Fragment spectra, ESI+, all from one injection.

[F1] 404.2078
• 69.0350:47
• 83.0498:20
• 93.0708:51 "C7H9+"
• 105.0702:542 "C8H9+"
• 111.0445:30
• 119.0484:31
• 121.0649:440 "C8H9O+"
• 129.0542:75 "C6H9O3+"
• 147.0652:108 "C6H11O4+"
• 267.1226:284 "C14H19O5+"
• 281.1015:56 "C14H17O6+"
• 369.1706:58 "C22H25O5+ (loss of H2O + NH3)"
• 387.1806:1000 "C22H27O6+ (loss of NH3)"
• 404.2079:366 "C22H30NO6+ precursor"
Assignment: C22H30NO6+; most likely C22H26O6 as [M+NH4]+. No structure assigned. Confidence 0.99. RT 0.5 min.
Possible structures for C22H26O6 [M+NH4]+ (probability): Cc1ccc(C2OC3COC(c4ccc(C)cc4)OC3C(C(O)CO)O2)cc1 (47%); Cc1cccc(C2OC3COC(c4cccc(C)c4)OC3C(C(O)CO)O2)c1 (6%); Cc1ccccc1C1OC2COC(c3ccccc3C)OC2C(C(O)CO)O1 (5%); Cc1ccc(C2OCC(C3OC(c4ccc(C)cc4)OC3C(O)CO)O2)cc1 (4%); not listed (38%)

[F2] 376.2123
• 107.0494:17
• 112.8961:27
• 135.0802:252 "C9H11O+"
• 161.0954:53 "C11H13O+"
• 173.0960:34 "C12H13O+"
• 191.1066:451 "C12H15O2+ from *C(C)(C)c1ccc(OCC2CO2)cc1"
• 209.1172:540 "C12H17O3+ from *C(C)(C)c1ccc(OCC(O)CO)cc1"
• 256.9691:16
• 278.9495:11
• 294.9328:27
• 302.1797:13
• 341.1751:24 "C21H25O4+ (loss of H2O + NH3)"
• 341.2138:15
• 341.2697:13
• 359.0201:11
• 376.2126:1000 "C21H30NO5+ precursor"
Assignment: Level 2: Bisphenol A (2,3-dihydroxypropyl) glycidyl ether | C21H26O5 | [M+NH4]+ | CC(C)(c1ccc(OCC(O)CO)cc1)c1ccc(OCC2CO2)cc1. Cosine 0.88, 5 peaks. RT 0.6 min.

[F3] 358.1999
• 135.0803:72 "C9H11O+"
• 161.0948:71 "C11H13O+"
• 191.1059:469 "C12H15O2+ from *C(C)(C)c1ccc(OCC2CO2)cc1"
• 256.9650:33
• 281.1545:16 "C19H21O2+ (loss of C2H7NO2)"
• 340.2058:11
• 341.0970:102
• 358.2012:1000 "C21H28NO4+ precursor"
Assignment: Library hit: Bisphenol A diglycidyl ether; C21H24O4; [M+NH4]+; CC(C)(c1ccc(OCC2CO2)cc1)c1ccc(OCC2CO2)cc1. No standard was run, so an isomer is possible. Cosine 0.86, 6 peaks. RT 0.7 min.

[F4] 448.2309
• 129.0544:26
• 133.0645:834 "C9H9O+"
• 147.0639:21
• 151.0760:48 "C9H11O2+"
• 279.1231:217 "C15H19O5+"
• 297.1328:1000 "C15H21O6+"
• 413.1985:42 "C24H29O6+ (loss of H2O + NH3)"
• 431.2054:742 "C24H31O7+ (loss of NH3)"
• 448.2361:218 "C24H34NO7+ precursor"
Assignment: C24H34NO7+; most likely C24H30O7 as [M+NH4]+. No structure assigned. Confidence 0.97. RT 0.7 min.

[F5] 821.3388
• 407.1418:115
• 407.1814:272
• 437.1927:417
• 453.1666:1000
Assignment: Unknown. RT 0.8 min.

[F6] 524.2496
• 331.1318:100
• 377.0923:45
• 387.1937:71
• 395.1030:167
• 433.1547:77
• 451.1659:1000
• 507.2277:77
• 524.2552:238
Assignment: No annotation. RT 0.8 min.

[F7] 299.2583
• 57.0712:71
• 71.0854:67 "C5H11+"
• 81.0686:45 "C6H9+"
• 83.0857:49 "C6H11+"
• 95.0845:73 "C7H11+"
• 96.9486:51
• 109.1022:64 "C8H13+"
• 119.0860:51 "C9H11+"
• 125.1345:39
• 127.1203:42
• 130.9396:245
• 133.1021:97 "C10H13+"
• 137.1316:60 "C10H17+"
• 151.0265:46
• 151.1096:37
• 155.1346:56
• 161.1331:48 "C12H17+"
• 175.1511:36
• 187.0022:289
• 189.1647:38
• 193.1609:41
• 198.1199:55
• 243.0675:149
• 245.2263:174 "C18H29+ (loss of 3 H2O)"
• 253.2530:117 "C17H33O+ (loss of CH2O2)"
• 263.2413:231
• 281.2482:1000 "C18H33O2+ (loss of H2O)"
• 299.2552:563 "C18H35O3+ precursor"
Assignment: C18H35O3+; most likely C18H34O3 as [M+H]+. No structure assigned. Class: Fatty Acyls. Confidence 0.95. RT 1.1 min.
Possible structures for C18H34O3 [M+H]+ (probability): 10-Oxooctadecanoic acid, CCCCCCCCC(=O)CCCCCCCCC(=O)O (16%); FA 18:1+1O, CCCCCCCCC1OC1CCCCCCCC(=O)O (7%); 9-Oxooctadecanoic acid, CCCCCCCCCC(=O)CCCCCCCC(=O)O (4%); 8-oxo-octadecanoic acid, CCCCCCCCCCC(=O)CCCCCCC(=O)O (4%); not listed (69%)

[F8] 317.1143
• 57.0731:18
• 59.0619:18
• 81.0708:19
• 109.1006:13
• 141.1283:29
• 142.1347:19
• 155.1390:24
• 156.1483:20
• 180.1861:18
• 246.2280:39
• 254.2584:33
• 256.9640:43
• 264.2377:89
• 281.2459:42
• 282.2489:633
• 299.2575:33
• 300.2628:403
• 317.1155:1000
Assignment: Unknown. RT 1.1 min.

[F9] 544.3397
• 60.0831:13
• 86.0977:41 "C5H12N+"
• 104.1072:146 "C5H14NO+"
• 125.0001:68 "C2H6O4P+"
• 166.0632:26 "C5H13NO3P+"
• 184.0727:589 "C5H15NO4P+"
• 258.1094:40 "C8H21NO6P+"
• 361.2731:17
• 485.2546:12
• 526.3287:518 "C28H49NO6P+ (loss of H2O)"
• 542.6091:59
• 544.3386:1000 "C28H51NO7P+ precursor"
Assignment: Lipid: LPC 20:4 (C28H50NO7P, [M+H]+). RT 1.2 min.

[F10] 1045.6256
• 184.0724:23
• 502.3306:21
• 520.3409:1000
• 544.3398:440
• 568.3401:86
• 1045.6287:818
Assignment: No confident match or formula. RT 1.3 min.

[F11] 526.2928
• 62.0626:26
• 131.0860:18
• 216.0631:18
• 293.2275:18
• 311.2376:33 "C22H31O+"
• 354.2793:85
• 385.2744:823 "C25H37O3+"
• 465.2404:18
• 467.2763:28
• 508.2830:417 "C27H43NO6P+ (loss of H2O)"
• 524.6205:23
• 526.2933:1000 "C27H45NO7P+ precursor"
Assignment: Lipid: LPE 22:6 (C27H44NO7P, [M+H]+). RT 1.4 min.

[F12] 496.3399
• 86.0980:28
• 124.9999:47 "C2H6O4P+"
• 184.0733:1000 "C5H15NO4P+"
• 478.3297:104 "C24H49NO6P+ (loss of H2O)"
• 496.3395:769 "C24H51NO7P+ precursor"
Assignment: Composition C24H51NO7P+; not identified further. Class: Glycerophospholipids. Confidence 0.99. RT 1.4 min.

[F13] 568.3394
• 86.0975:12 "C5H12N+"
• 104.1077:79 "C5H14NO+"
• 125.0001:14 "C2H6O4P+"
• 166.0632:6
• 184.0738:296 "C5H15NO4P+"
• 258.1109:9
• 491.2574:6
• 509.2532:31
• 550.3319:182 "C30H49NO6P+ (loss of H2O)"
• 566.5331:18
• 568.3400:1000 "C30H51NO7P+ precursor"
Assignment: LPC 22:6, C30H50NO7P, [M+H]+; lysophosphatidylcholine by its class-specific fragments. The chain is known only by its carbons and double bonds. RT 1.4 min.

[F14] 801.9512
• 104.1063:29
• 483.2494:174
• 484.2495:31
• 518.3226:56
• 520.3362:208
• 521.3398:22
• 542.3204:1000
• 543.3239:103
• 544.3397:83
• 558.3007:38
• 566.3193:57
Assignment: Not annotated. RT 1.4 min.

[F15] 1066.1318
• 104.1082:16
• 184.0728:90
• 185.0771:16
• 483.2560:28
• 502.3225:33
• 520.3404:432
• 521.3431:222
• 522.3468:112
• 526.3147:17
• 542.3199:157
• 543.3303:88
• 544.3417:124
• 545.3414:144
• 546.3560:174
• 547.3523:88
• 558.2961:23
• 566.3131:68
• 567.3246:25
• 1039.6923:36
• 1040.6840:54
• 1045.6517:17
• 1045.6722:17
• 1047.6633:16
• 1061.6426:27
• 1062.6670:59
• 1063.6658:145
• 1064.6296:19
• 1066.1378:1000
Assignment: Not annotated. RT 1.4 min.

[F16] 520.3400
• 86.0976:29 "C5H12N+"
• 104.1077:142 "C5H14NO+"
• 125.0000:39 "C2H6O4P+"
• 166.0633:17
• 184.0734:454 "C5H15NO4P+"
• 258.1110:28
• 337.2746:40 "C21H37O3+"
• 443.2555:24 "C23H40O6P+ (loss of C3H11NO)"
• 461.2544:24
• 502.3311:378 "C26H49NO6P+ (loss of H2O)"
• 518.6851:42
• 520.3400:1000 "C26H51NO7P+ precursor"
Assignment: [M+H]+ of LPC 18:2, C26H50NO7P (rule-based lipid annotation). Co-elutes with F15, which gives this ion as a fragment: possibly formed in the source. RT 1.5 min.

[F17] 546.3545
• 86.0976:16
• 104.1077:71 "C5H14NO+"
• 124.9998:23 "C2H6O4P+"
• 184.0734:483 "C5H15NO4P+"
• 258.1103:12
• 363.2899:12
• 528.3461:201 "C28H51NO6P+ (loss of H2O)"
• 529.3751:10
• 544.6180:23
• 546.3553:1000 "C28H53NO7P+ precursor"
Assignment: lysophosphatidylcholine; LPC 20:3; C28H52NO7P; [M+H]+. RT 1.5 min.

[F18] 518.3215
• 86.0983:20
• 104.1087:125
• 146.9827:80 "C2H5NaO4P+"
• 313.2753:136 "C19H37O3+"
• 415.2203:25
• 459.2494:965 "C21H41NaO7P+ (loss of C3H9N)"
• 516.6746:22
• 518.3229:1000 "C24H50NNaO7P+ precursor"
Assignment: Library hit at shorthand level: LPC 16:0 | C24H50NO7P | [M+Na]+. Compound class: lysophosphatidylcholine. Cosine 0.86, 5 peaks. RT 1.6 min.

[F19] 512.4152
• 89.0611:69
• 133.0859:137 "C6H13O3+"
• 177.1122:74 "C8H17O4+"
• 221.1399:19
• 239.1502:18
• 283.1758:21
• 327.2023:551 "C14H31O8+"
• 495.3901:149 "C26H55O8+ (loss of NH3)"
• 512.4167:1000 "C26H58NO8+ precursor"
Assignment: C26H58NO8+; most likely C26H54O8 as [M+NH4]+. No structure assigned. Confidence 0.97. RT 1.6 min.
Possible structures for C26H54O8 [M+NH4]+ (probability): Dodecylheptaglycol, CCCCCCCCCCCCOCCOCCOCCOCCOCCOCCOCCO (18%); CCCCCCCCCCC(C)OCCOCCOCCOCCOCCOCCOCCO (in silico) (7%); CCCCCCCC(CCCC)OCCOCCOCCOCCOCCOCCOCCO (6%); not listed (69%)

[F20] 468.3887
• 89.0602:96
• 133.0852:151
• 177.1114:88
• 195.1223:19
• 239.1491:29
• 283.1758:732 "C12H27O7+"
• 451.3629:282 "C24H51O7+ (loss of NH3)"
• 468.3907:1000 "C24H54NO7+ precursor"
Assignment: C24H54NO7+; most likely C24H50O7 as [M+NH4]+. No structure assigned. Class: Organooxygen compounds. Confidence 0.98. RT 1.7 min.
Possible structures for C24H50O7 [M+NH4]+ (probability): Hexaethylene glycol monododecyl ether, CCCCCCCCCCCCOCCOCCOCCOCCOCCOCCO (45%); CCCCCCCCCCC(C)OCCOCCOCCOCCOCCOCCO (in silico) (4%); CCCCCCCC(CCCC)OCCOCCOCCOCCOCCOCCO (3%); not listed (48%)

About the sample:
Source: Mus musculus
Sample metadata: time: 16 weeks of age; strain: C57BL/6; material: plasma; treatment: high-fat diet plus streptozotocin
Study: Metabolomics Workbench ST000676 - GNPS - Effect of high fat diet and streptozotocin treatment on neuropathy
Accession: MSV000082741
